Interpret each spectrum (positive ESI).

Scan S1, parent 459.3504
strong (>30%): 149.0971 [C10H13O+] 165.0921 [C10H13O2+]
medium (5-30%): 107.0896 121.1054 133.1027 [C10H13+] 135.1187 136.1225 137.0972 [C9H13O+] 145.1055 147.1165 [C11H15+] 150.0984 166.0942 175.1513 187.1458 189.1591 203.1849 205.1231 [C13H17O2+] 421.3166
Annotation: Composition C29H47O4+; not identified further. Confidence 0.92. Retention time: 9.1 min.

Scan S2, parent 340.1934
strong (>30%): 103.0557 [C8H7+] 112.0771 [C6H10NO+] 131.0493 [C9H7O+] 161.0609 [C10H9O2+ loss of C11H17NO] 179.1306 [C11H17NO+•]
medium (5-30%): 113.0812 117.0736 132.0520 133.1010 [C10H13+] 136.0757 [C8H10NO+] 138.0926 [C8H12NO+] 145.1042 150.0867 151.1017 164.1081 [C10H14NO+ loss of C11H12O2] 178.1257 227.1284 340.1921 [precursor]
Annotation: Composition C21H26NO3+; not identified further. Class: Benzodioxoles. Confidence 0.98. Retention time: 9.3 min.

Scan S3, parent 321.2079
strong (>30%): 137.0605 [C8H9O2+ loss of C11H20O2]
medium (5-30%): 103.0544 [C8H7+] 122.0360 131.0500 [C9H7O+ loss of C10H22O3] 138.0645 145.0651 [C10H9O+ loss of C9H20O3] 163.0763 [C10H11O2+ loss of C9H18O2] 164.0799 177.0933
weak (<5%): 173.0949
Annotation: Composition C19H29O4+; not identified further. Confidence 1.00. Retention time: 9.4 min.

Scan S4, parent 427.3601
strong (>30%): 149.0967 [C10H13O+]
medium (5-30%): 107.0871 109.1017 [C8H13+] 121.1033 147.1172 [C11H15+] 150.0980 159.1190 163.1428 173.1335 [C13H17+] 175.1103 189.1299 189.1656 [C14H21+] 200.1537 203.1775 253.1953 [C19H25+ loss of C10H22O2] 267.2151 271.2046 387.2162
Annotation: Composition C29H47O2+; not identified further. Confidence 0.99. Retention time: 9.5 min.
Candidates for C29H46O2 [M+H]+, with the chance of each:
- Cholesta-3,5-dien-3-ol acetate, CC(=O)OC1=CC2=CCC3C(CCC4(C)C(C(C)CCCC(C)C)CCC34)C2(C)CC1 (19%)
- 7-Oxostigmasterol, CCC(C=CC(C)C1CCC2C3C(=O)C=C4CC(O)CCC4(C)C3CCC12C)C(C)C (8%)
- other (73%)

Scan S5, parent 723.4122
strong (>30%): 373.2013
medium (5-30%): 287.1260 [C15H20NaO4+] 337.1798 355.1888 [C20H28NaO4+] 374.2051 375.2069
Annotation: Composition C40H60NaO10+; not identified further. Confidence 0.97. Retention time: 9.0 min.

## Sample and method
Organism: Homo sapiens
Instrument: maXis
Study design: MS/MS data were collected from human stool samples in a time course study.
Material: stool
Method: maXis instrument, MS/MS
Title: Human Stool Study from Human Stool
Keywords: Human, Time Course, Stool
